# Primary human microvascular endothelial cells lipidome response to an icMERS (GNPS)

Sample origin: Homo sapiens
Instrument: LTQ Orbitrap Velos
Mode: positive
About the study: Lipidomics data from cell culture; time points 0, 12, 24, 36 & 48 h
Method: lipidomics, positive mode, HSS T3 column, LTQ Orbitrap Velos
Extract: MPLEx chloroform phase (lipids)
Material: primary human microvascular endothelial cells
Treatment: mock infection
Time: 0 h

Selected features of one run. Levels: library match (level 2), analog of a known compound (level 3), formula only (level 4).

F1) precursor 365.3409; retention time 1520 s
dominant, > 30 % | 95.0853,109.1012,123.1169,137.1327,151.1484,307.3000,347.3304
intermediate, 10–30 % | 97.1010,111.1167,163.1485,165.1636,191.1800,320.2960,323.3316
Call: Likely formula C24H44O2 ([M+H]+, ion C24H45O2+). Confidence 0.81.
Assigned peaks: 347.3304 C24H43O+ loss of H2O; 323.3316 C22H43O+ loss of C2H2O; 307.3000 C21H39O+ loss of C3H6O; 191.1800 C14H23+; 165.1636 C12H21+; 163.1485 C12H19+; 151.1484 C11H19+; 137.1327 C10H17+; 123.1169 C9H15+; 111.1167 C8H15+; 109.1012 C8H13+; 97.1010 C7H13+; 95.0853 C7H11+

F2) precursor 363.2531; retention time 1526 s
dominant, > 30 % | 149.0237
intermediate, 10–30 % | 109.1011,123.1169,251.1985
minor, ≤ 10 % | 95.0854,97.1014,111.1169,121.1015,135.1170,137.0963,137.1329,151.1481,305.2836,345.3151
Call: Likely formula C22H34O4 ([M+H]+, ion C22H35O4+). Class: Benzene and substituted derivatives. Confidence 0.94.
Assigned peaks: 149.0237 C8H5O3+; 137.1329 C10H17+; 137.0963 C9H13O+; 135.1170 C10H15+; 123.1169 C9H15+; 121.1015 C9H13+; 111.1169 C8H15+; 109.1011 C8H13+; 95.0854 C7H11+

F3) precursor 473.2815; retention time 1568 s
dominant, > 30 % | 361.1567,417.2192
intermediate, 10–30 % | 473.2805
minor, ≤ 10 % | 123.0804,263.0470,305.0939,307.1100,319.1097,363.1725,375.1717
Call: Likely formula C28H41O4P ([M+H]+, ion C28H42O4P+). Class: Organic phosphoric acids and derivatives. Confidence 0.92.
Assigned peaks: 473.2805 C28H42O4P+ precursor; 417.2192 C24H34O4P+ loss of C4H8; 361.1567 C20H26O4P+; 305.0939 C16H18O4P+
Ranked candidates for C28H41O4P [M+H]+: CC(C)(C)c1cc2c(c(C(C)(C)C)c1)OP(=O)(O)Oc1c-2cc(C(C)(C)C)cc1C(C)(C)C, p=0.49; CCCc1cc2c(c(C(C)(C)C)c1)OP(=O)(O)Oc1c(cc(CCC)cc1C(C)(C)C)CC2, p=0.03; something else, p=0.48

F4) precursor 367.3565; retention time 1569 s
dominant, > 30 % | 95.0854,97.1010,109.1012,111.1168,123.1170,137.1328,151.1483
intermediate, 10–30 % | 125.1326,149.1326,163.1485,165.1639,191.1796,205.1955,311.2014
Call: Likely formula C24H46O2 ([M+H]+, ion C24H47O2+). Confidence 0.96.
Assigned peaks: 191.1796 C14H23+; 165.1639 C12H21+; 163.1485 C12H19+; 151.1483 C11H19+; 149.1326 C11H17+; 137.1328 C10H17+; 125.1326 C9H17+; 123.1170 C9H15+; 111.1168 C8H15+; 109.1012 C8H13+; 97.1010 C7H13+; 95.0854 C7H11+

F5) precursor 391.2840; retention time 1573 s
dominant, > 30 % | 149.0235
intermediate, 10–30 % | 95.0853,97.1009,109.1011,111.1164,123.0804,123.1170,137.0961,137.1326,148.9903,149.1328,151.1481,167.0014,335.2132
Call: Likely formula C24H38O4 ([M+H]+, ion C24H39O4+). Confidence 0.91.
Assigned peaks: 151.1481 C11H19+; 149.1328 C11H17+; 149.0235 C8H5O3+; 137.1326 C10H17+; 137.0961 C9H13O+; 123.1170 C9H15+; 123.0804 C8H11O+; 111.1164 C8H15+; 109.1011 C8H13+; 97.1009 C7H13+; 95.0853 C7H11+

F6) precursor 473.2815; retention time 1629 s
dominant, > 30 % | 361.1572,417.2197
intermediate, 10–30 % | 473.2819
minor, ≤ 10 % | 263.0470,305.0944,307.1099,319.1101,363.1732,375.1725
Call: Likely formula C28H41O4P ([M+H]+, ion C28H42O4P+). Class: Organic phosphoric acids and derivatives. Confidence 0.92.
Assigned peaks: 473.2819 C28H42O4P+ precursor; 417.2197 C24H34O4P+ loss of C4H8; 361.1572 C20H26O4P+; 305.0944 C16H18O4P+
Ranked candidates for C28H41O4P [M+H]+: CC(C)(C)c1cc2c(c(C(C)(C)C)c1)OP(=O)(O)Oc1c-2cc(C(C)(C)C)cc1C(C)(C)C, p=0.49; CCCc1cc2c(c(C(C)(C)C)c1)OP(=O)(O)Oc1c(cc(CCC)cc1C(C)(C)C)CC2, p=0.03; something else, p=0.48

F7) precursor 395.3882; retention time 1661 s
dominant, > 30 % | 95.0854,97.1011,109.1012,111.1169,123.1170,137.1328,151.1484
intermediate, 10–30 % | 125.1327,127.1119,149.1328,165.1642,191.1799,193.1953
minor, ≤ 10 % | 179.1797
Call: Likely formula C26H50O2 ([M+H]+, ion C26H51O2+). Confidence 0.80.
Assigned peaks: 193.1953 C14H25+; 191.1799 C14H23+; 179.1797 C13H23+; 165.1642 C12H21+; 151.1484 C11H19+; 149.1328 C11H17+; 137.1328 C10H17+; 127.1119 C8H15O+; 125.1327 C9H17+; 123.1170 C9H15+; 111.1169 C8H15+; 109.1012 C8H13+; 97.1011 C7H13+; 95.0854 C7H11+

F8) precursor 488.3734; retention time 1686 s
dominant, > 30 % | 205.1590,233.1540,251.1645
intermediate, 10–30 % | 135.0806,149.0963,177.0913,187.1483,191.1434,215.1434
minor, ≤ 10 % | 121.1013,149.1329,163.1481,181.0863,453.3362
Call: Ion formula C30H50NO4+; adduct and structure open. Confidence 0.99.
Assigned peaks: 453.3362 C30H45O3+ loss of H2O + NH3; 251.1645 C15H23O3+; 233.1540 C15H21O2+; 215.1434 C15H19O+; 205.1590 C14H21O+; 191.1434 C13H19O+; 187.1483 C14H19+; 181.0863 C10H13O3+; 177.0913 C11H13O2+; 163.1481 C12H19+; 149.1329 C11H17+; 149.0963 C10H13O+; 135.0806 C9H11O+; 121.1013 C9H13+

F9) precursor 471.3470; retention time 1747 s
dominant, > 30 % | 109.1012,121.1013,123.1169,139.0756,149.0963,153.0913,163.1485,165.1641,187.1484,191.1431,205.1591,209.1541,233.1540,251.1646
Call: Ion formula C30H47O4+; adduct and structure open. Confidence 0.98.
Assigned peaks: 251.1646 C15H23O3+; 233.1540 C15H21O2+; 209.1541 C13H21O2+; 205.1591 C14H21O+; 191.1431 C13H19O+; 187.1484 C14H19+; 165.1641 C12H21+; 163.1485 C12H19+; 153.0913 C9H13O2+; 149.0963 C10H13O+; 139.0756 C8H11O2+; 123.1169 C9H15+; 121.1013 C9H13+; 109.1012 C8H13+

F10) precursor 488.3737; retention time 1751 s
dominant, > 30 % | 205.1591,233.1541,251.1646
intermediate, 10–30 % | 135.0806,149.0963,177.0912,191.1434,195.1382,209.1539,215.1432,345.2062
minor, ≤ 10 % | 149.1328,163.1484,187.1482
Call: Ion formula C30H50NO4+; adduct and structure open. Confidence 0.99.
Assigned peaks: 345.2062 C21H29O4+; 251.1646 C15H23O3+; 233.1541 C15H21O2+; 215.1432 C15H19O+; 209.1539 C13H21O2+; 205.1591 C14H21O+; 195.1382 C12H19O2+; 191.1434 C13H19O+; 187.1482 C14H19+; 177.0912 C11H13O2+; 163.1484 C12H19+; 149.1328 C11H17+; 149.0963 C10H13O+; 135.0806 C9H11O+

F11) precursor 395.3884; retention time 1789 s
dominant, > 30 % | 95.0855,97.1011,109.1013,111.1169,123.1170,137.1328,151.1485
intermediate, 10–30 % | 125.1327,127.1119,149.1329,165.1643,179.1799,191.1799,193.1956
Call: Likely formula C26H50O2 ([M+H]+, ion C26H51O2+). Confidence 0.81.
Assigned peaks: 193.1956 C14H25+; 191.1799 C14H23+; 179.1799 C13H23+; 165.1643 C12H21+; 151.1485 C11H19+; 149.1329 C11H17+; 137.1328 C10H17+; 127.1119 C8H15O+; 125.1327 C9H17+; 123.1170 C9H15+; 111.1169 C8H15+; 109.1013 C8H13+; 97.1011 C7H13+; 95.0855 C7H11+

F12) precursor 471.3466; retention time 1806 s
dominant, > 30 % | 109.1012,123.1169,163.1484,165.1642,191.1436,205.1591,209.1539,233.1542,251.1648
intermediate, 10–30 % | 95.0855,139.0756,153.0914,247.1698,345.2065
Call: Ion formula C30H47O4+; adduct and structure open. Confidence 0.98.
Assigned peaks: 345.2065 C21H29O4+; 251.1648 C15H23O3+; 247.1698 C16H23O2+; 233.1542 C15H21O2+; 209.1539 C13H21O2+; 205.1591 C14H21O+; 191.1436 C13H19O+; 165.1642 C12H21+; 163.1484 C12H19+; 153.0914 C9H13O2+; 139.0756 C8H11O2+; 123.1169 C9H15+; 109.1012 C8H13+; 95.0855 C7H11+

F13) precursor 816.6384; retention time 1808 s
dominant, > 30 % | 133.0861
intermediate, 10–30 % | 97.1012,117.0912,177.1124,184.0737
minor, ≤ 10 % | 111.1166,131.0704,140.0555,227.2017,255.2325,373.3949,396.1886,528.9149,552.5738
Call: Likely formula C42H86O13 ([M+NH4]+, ion C42H90NO13+). Class: Organooxygen compounds. Confidence 0.91.
Assigned peaks: 255.2325 C16H31O2+; 227.2017 C14H27O2+; 184.0737 C9H12O4+•; 177.1124 C8H17O4+; 133.0861 C6H13O3+; 131.0704 C6H11O3+; 117.0912 C6H13O2+; 111.1166 C8H15+; 97.1012 C7H13+
Ranked candidates for C42H86O13 [M+NH4]+: CCCCCCCCCCCCCCCCCCOCCOCCOCCOCCOCCOCCOCCOCCOCCOCCOCCOCCO, p=0.49; something else, p=0.51

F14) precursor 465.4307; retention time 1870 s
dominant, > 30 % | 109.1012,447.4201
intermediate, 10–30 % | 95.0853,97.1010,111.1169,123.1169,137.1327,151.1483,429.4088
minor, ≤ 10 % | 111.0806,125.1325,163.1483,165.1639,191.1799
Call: Likely formula C30H56O3 ([M+H]+, ion C30H57O3+). Confidence 0.75.
Assigned peaks: 447.4201 C30H55O2+ loss of H2O; 429.4088 C30H53O+ loss of 2 H2O; 191.1799 C14H23+; 165.1639 C12H21+; 163.1483 C12H19+; 151.1483 C11H19+; 137.1327 C10H17+; 125.1325 C9H17+; 123.1169 C9H15+; 111.1169 C8H15+; 111.0806 C7H11O+; 109.1012 C8H13+; 97.1010 C7H13+; 95.0853 C7H11+

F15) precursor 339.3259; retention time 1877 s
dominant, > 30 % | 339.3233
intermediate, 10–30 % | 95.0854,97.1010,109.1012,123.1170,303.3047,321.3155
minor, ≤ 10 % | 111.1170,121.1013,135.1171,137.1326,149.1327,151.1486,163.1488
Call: C22H42O2, [M+H]+: FA 22:1 or an isomer (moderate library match). Compound class: fatty acid.
Assigned peaks: 339.3233 C22H43O2+ precursor; 321.3155 C22H41O+ loss of H2O; 303.3047 C22H39+ loss of 2 H2O; 163.1488 C12H19+; 151.1486 C11H19+; 149.1327 C11H17+; 137.1326 C10H17+; 135.1171 C10H15+; 123.1170 C9H15+; 121.1013 C9H13+; 111.1170 C8H15+; 109.1012 C8H13+; 97.1010 C7H13+; 95.0854 C7H11+

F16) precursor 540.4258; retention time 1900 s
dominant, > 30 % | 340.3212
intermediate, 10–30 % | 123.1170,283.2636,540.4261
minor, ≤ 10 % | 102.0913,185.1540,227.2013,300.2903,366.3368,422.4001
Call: Ion formula C31H58NO6+; adduct and structure open. Class: Fatty Acyls. Confidence 0.99.
Assigned peaks: 540.4261 C31H58NO6+ precursor; 366.3368 C23H44NO2+; 340.3212 C21H42NO2+; 283.2636 C18H35O2+; 123.1170 C9H15+

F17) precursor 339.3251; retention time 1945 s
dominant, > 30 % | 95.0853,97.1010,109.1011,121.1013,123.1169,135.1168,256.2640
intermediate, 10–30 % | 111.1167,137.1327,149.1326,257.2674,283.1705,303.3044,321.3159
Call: Likely formula C22H42O2 ([M+H]+, ion C22H43O2+). Confidence 0.93.
Assigned peaks: 321.3159 C22H41O+ loss of H2O; 303.3044 C22H39+ loss of 2 H2O; 149.1326 C11H17+; 137.1327 C10H17+; 135.1168 C10H15+; 123.1169 C9H15+; 121.1013 C9H13+; 111.1167 C8H15+; 109.1011 C8H13+; 97.1010 C7H13+; 95.0853 C7H11+

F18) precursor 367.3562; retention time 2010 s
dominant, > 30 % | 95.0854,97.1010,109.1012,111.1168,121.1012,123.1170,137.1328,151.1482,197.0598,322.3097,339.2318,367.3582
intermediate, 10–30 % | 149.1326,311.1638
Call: Likely formula C24H46O2 ([M+H]+, ion C24H47O2+). Confidence 0.93.
Assigned peaks: 367.3582 C24H47O2+ precursor; 151.1482 C11H19+; 149.1326 C11H17+; 137.1328 C10H17+; 123.1170 C9H15+; 121.1012 C9H13+; 111.1168 C8H15+; 109.1012 C8H13+; 97.1010 C7H13+; 95.0854 C7H11+

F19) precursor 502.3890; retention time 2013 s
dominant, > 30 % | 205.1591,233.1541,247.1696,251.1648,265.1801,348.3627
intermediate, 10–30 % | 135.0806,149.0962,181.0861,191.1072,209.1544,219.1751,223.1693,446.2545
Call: Precursor ion composition C31H52NO4+; no structure assigned.
Assigned peaks: 348.3627 C24H46N+; 265.1801 C16H25O3+; 251.1648 C15H23O3+; 247.1696 C16H23O2+; 233.1541 C15H21O2+; 223.1693 C14H23O2+; 219.1751 C15H23O+; 209.1544 C13H21O2+; 205.1591 C14H21O+; 191.1072 C12H15O2+; 181.0861 C10H13O3+; 149.0962 C10H13O+; 135.0806 C9H11O+

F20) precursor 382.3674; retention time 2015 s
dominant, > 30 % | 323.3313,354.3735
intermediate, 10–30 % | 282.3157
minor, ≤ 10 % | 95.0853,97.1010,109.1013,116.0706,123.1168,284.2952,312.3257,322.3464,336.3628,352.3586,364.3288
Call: Likely formula C24H47NO2 ([M+H]+, ion C24H48NO2+). Confidence 0.75.
Assigned peaks: 354.3735 C23H48NO+ loss of CO; 336.3628 C23H46N+ loss of CH2O2; 323.3313 C22H43O+ loss of C2H5NO; 282.3157 C19H40N+; 109.1013 C8H13+; 97.1010 C7H13+; 95.0853 C7H11+

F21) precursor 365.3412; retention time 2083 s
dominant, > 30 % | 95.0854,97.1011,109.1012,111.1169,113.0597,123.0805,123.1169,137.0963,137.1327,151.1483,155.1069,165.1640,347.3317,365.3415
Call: Ion formula C24H45O2+; adduct and structure open. Confidence 0.96.
Assigned peaks: 365.3415 C24H45O2+ precursor; 347.3317 C24H43O+ loss of H2O; 165.1640 C12H21+; 155.1069 C9H15O2+; 151.1483 C11H19+; 137.1327 C10H17+; 137.0963 C9H13O+; 123.1169 C9H15+; 123.0805 C8H11O+; 113.0597 C6H9O2+; 111.1169 C8H15+; 109.1012 C8H13+; 97.1011 C7H13+; 95.0854 C7H11+

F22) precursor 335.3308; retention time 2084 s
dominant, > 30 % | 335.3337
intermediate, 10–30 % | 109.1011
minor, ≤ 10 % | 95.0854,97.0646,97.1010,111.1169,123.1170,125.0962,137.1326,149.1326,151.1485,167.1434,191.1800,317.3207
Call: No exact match. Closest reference: Lactobacillic acid, CCCCCCC1CC1CCCCCCCCCC(=O)O ([M+H-H2O]+ 279.2682), shifted by +56.0626 (+C4H8). That gives C23H43O+. Treat the relationship as a lead only.
Assigned peaks: 335.3337 C23H43O+ precursor; 317.3207 C23H41+ loss of H2O; 191.1800 C14H23+; 167.1434 C11H19O+; 151.1485 C11H19+; 149.1326 C11H17+; 137.1326 C10H17+; 125.0962 C8H13O+; 123.1170 C9H15+; 111.1169 C8H15+; 109.1011 C8H13+; 97.1010 C7H13+; 97.0646 C6H9O+; 95.0854 C7H11+

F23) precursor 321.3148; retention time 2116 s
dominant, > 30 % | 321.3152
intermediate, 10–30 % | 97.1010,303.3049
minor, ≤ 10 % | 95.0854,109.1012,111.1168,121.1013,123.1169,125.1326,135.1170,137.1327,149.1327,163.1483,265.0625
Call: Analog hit: Lactobacillic acid | CCCCCCC1CC1CCCCCCCCCC(=O)O | [M+H-H2O]+ | delta +42.0470 | +C3H6. Ion formula C22H41O+.
Assigned peaks: 321.3152 C22H41O+ precursor; 303.3049 C22H39+ loss of H2O; 163.1483 C12H19+; 149.1327 C11H17+; 137.1327 C10H17+; 135.1170 C10H15+; 125.1326 C9H17+; 123.1169 C9H15+; 121.1013 C9H13+; 111.1168 C8H15+; 109.1012 C8H13+; 97.1010 C7H13+; 95.0854 C7H11+

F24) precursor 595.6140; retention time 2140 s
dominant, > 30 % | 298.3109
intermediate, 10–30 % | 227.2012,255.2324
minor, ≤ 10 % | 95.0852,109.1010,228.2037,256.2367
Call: Ion formula C38H79N2O2+; adduct and structure open. Confidence 0.98.
Assigned peaks: 298.3109 C19H40NO+; 255.2324 C16H31O2+; 227.2012 C14H27O2+

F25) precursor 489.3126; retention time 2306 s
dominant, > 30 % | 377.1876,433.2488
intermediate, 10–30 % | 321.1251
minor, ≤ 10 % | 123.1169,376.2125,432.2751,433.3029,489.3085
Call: Likely formula C29H45O4P ([M+H]+, ion C29H46O4P+). Confidence 0.92.
Assigned peaks: 489.3085 C29H46O4P+ precursor; 433.2488 C25H38O4P+ loss of C4H8; 377.1876 C21H30O4P+; 321.1251 C17H22O4P+
Ranked candidates for C29H45O4P [M+H]+: bis(2,4-ditert-butylphenyl) methyl phosphate, COP(=O)(Oc1ccc(C(C)(C)C)cc1C(C)(C)C)Oc1ccc(C(C)(C)C)cc1C(C)(C)C, p=0.37; something else, p=0.63

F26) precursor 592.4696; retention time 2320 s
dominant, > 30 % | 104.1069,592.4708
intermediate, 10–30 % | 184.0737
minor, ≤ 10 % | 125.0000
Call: [M+H]+ of LPC O-24:1, C32H66NO6P. Confidence 0.94.
Assigned peaks: 592.4708 C32H67NO6P+ precursor; 184.0737 C5H15NO4P+; 104.1069 C5H14NO+

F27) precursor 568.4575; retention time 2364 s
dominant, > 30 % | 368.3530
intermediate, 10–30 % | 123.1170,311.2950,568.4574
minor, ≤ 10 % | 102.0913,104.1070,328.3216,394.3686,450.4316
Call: Tentative composition C33H62NO6+. Confidence 0.85.
Assigned peaks: 568.4574 C33H62NO6+ precursor; 394.3686 C25H48NO2+; 368.3530 C23H46NO2+; 311.2950 C20H39O2+; 123.1170 C9H15+

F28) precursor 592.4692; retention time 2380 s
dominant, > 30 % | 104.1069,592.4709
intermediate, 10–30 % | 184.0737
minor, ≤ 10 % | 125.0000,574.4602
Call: [M+H]+ of LPC O-24:1, C32H66NO6P. Confidence 0.94.
Assigned peaks: 592.4709 C32H67NO6P+ precursor; 184.0737 C5H15NO4P+; 104.1069 C5H14NO+

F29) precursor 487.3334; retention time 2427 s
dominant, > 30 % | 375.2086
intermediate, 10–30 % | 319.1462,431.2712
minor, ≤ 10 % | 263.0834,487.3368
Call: Likely formula C30H47O3P ([M+H]+, ion C30H48O3P+). Class: Benzene and substituted derivatives. Confidence 0.98.
Assigned peaks: 487.3368 C30H48O3P+ precursor; 431.2712 C26H40O3P+ loss of C4H8; 375.2086 C22H32O3P+; 319.1462 C18H24O3P+
Ranked candidates for C30H47O3P [M+H]+: CCP(=O)(Oc1ccc(C(C)(C)C)cc1C(C)(C)C)Oc1ccc(C(C)(C)C)cc1C(C)(C)C (in silico), p=0.08; bis(2,4-ditert-butyl-6-methylphenyl) hydrogen phosphite, Cc1cc(C(C)(C)C)cc(C(C)(C)C)c1OP(O)Oc1c(C)cc(C(C)(C)C)cc1C(C)(C)C, p=0.06; bis(2,4-ditert-butylphenyl) ethyl phosphite, CCOP(Oc1ccc(C(C)(C)C)cc1C(C)(C)C)Oc1ccc(C(C)(C)C)cc1C(C)(C)C, p=0.04; bis(2,6-ditert-butyl-4-methylphenyl) hydrogen phosphite, Cc1cc(C(C)(C)C)c(OP(O)Oc2c(C(C)(C)C)cc(C)cc2C(C)(C)C)c(C(C)(C)C)c1, p=0.04; something else, p=0.78

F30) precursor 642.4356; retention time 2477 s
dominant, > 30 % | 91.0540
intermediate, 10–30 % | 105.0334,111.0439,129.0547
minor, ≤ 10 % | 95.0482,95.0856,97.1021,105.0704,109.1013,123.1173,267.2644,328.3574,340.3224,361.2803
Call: Likely formula C38H56O7 ([M+NH4]+, ion C38H60NO7+). Confidence 0.95.
Assigned peaks: 129.0547 C6H9O3+; 111.0439 C6H7O2+; 105.0334 C7H5O+; 95.0856 C7H11+; 91.0540 C7H7+
Ranked candidates for C38H56O7 [M+NH4]+: CCCCCCCCCCCCCCCCCC(=O)OCC(O)C1OC(c2ccccc2)OC2COC(c3ccccc3)OC21, p=0.12; CC(C)CCCCCCCCCCCCCCC(=O)OCC(O)C1OC(c2ccccc2)OC2COC(c3ccccc3)OC21, p=0.04; something else, p=0.84

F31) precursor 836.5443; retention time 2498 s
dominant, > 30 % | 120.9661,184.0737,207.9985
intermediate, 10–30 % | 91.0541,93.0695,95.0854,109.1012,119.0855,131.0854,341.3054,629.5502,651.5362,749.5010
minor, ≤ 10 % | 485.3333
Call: [M+H]+ of PS 40:6, C46H78NO10P. Confidence 0.91.
Assigned peaks: 651.5362 C43H71O4+; 629.5502 C41H73O4+; 341.3054 C21H41O3+; 184.0737 C5H15NO4P+; 131.0854 C10H11+; 119.0855 C9H11+; 109.1012 C8H13+; 95.0854 C7H11+; 93.0695 C7H9+; 91.0541 C7H7+

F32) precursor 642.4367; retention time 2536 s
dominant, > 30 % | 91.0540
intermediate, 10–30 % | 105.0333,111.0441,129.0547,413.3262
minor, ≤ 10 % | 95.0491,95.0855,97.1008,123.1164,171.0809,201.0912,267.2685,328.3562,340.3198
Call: Likely formula C38H56O7 ([M+NH4]+, ion C38H60NO7+). Confidence 0.96.
Assigned peaks: 413.3262 C24H45O5+; 340.3198 C21H42NO2+; 267.2685 C18H35O+; 129.0547 C6H9O3+; 111.0441 C6H7O2+; 105.0333 C7H5O+; 91.0540 C7H7+
Ranked candidates for C38H56O7 [M+NH4]+: CCCCCCCCCCCCCCCCCC(=O)OCC(O)C1OC(c2ccccc2)OC2COC(c3ccccc3)OC21, p=0.12; CC(C)CCCCCCCCCCCCCCC(=O)OCC(O)C1OC(c2ccccc2)OC2COC(c3ccccc3)OC21, p=0.04; something else, p=0.84

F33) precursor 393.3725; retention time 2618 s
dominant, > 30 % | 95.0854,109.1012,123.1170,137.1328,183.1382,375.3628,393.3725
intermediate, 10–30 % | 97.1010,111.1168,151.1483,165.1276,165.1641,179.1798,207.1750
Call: Tentative composition C26H49O2+. Confidence 0.82.
Assigned peaks: 393.3725 C26H49O2+ precursor; 375.3628 C26H47O+ loss of H2O; 207.1750 C14H23O+; 183.1382 C11H19O2+; 179.1798 C13H23+; 165.1641 C12H21+; 165.1276 C11H17O+; 151.1483 C11H19+; 137.1328 C10H17+; 123.1170 C9H15+; 111.1168 C8H15+; 109.1012 C8H13+; 97.1010 C7H13+; 95.0854 C7H11+
